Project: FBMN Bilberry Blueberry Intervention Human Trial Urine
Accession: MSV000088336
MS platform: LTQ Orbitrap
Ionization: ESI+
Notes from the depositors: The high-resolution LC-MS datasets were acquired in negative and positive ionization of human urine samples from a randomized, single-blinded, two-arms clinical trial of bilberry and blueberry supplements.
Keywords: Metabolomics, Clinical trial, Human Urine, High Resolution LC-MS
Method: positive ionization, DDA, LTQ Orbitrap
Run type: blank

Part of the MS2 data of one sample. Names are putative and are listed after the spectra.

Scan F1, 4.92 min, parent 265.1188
129.066	12	C5H9N2O2+ (loss of C8H8O2)
130.050	100	C5H8NO3+ (loss of C8H9NO)
136.076	4	C8H10NO+ (loss of C5H7NO3)
147.077	6	C5H11N2O3+ (loss of C8H6O)
247.108	50	C13H15N2O3+ (loss of H2O)
248.092	99	C13H14NO4+ (loss of NH3)
Scan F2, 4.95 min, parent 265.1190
71.924	5
129.066	13	C5H9N2O2+ (loss of C8H8O2)
130.050	99	C5H8NO3+ (loss of C8H9NO)
136.075	5	C8H10NO+ (loss of C5H7NO3)
147.076	6	C5H11N2O3+ (loss of C8H6O)
247.108	51	C13H15N2O3+ (loss of H2O)
248.092	100	C13H14NO4+ (loss of NH3)
Scan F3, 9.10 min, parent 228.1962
56.027	7
56.032	7
56.036	8
56.045	8
56.054	10
56.060	9
56.076	6
56.081	8
56.084	8
109.101	6	C8H13+ (loss of C5H13NO2)
175.148	73	C13H19+ (loss of 2 H2O + NH3)
193.159	100	C13H21O+ (loss of H2O + NH3)
210.185	73	C13H24NO+ (loss of H2O)
211.170	60	C13H23O2+ (loss of NH3)
Scan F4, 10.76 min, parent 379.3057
95.884	5
133.086	47	C6H13O3+
141.164	5	C10H21+
151.097	7	C6H15O4+
177.112	18	C8H17O4+
185.191	6
199.848	5
229.216	31	C14H29O2+ (loss of C6H14O4)
239.149	100	C10H23O6+ (loss of C10H20)
273.243	23	C16H33O3+ (loss of C4H10O3)
283.685	5
335.279	11	C18H39O5+ (loss of C2H4O)
340.793	11
352.764	5

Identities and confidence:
F1 (265.1188): Level 3: C13H16N2O4 | [M+H]+ | Phenylacetylglutamine or isomer | NC(=O)CCC(NC(=O)Cc1ccccc1)C(=O)O. Compound class: Carboxylic acids and derivatives.
F2 (265.1190): [M+H]+ of C13H16N2O4. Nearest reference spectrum Phenylacetylglutamine, NC(=O)CCC(NC(=O)Cc1ccccc1)C(=O)O; the fit is partial, so an isomer is as likely. Compound class: Organic acids and derivatives / Carboxylic acids and derivatives.
F3 (228.1962): Ion formula C13H26NO2+; adduct and structure open.
F4 (379.3057): Likely formula C20H42O6 ([M+H]+, ion C20H43O6+). Likely class: Organooxygen compounds.
Possible structures for C20H42O6 [M+H]+ (probability): 2-[2-[2-[2-(2-decoxyethoxy)ethoxy]ethoxy]ethoxy]ethanol, CCCCCCCCCCOCCOCCOCCOCCOCCO 0.52; CCCCCCC(C)CCOCCOCCOCCOCCOCCO 0.04; not listed 0.44
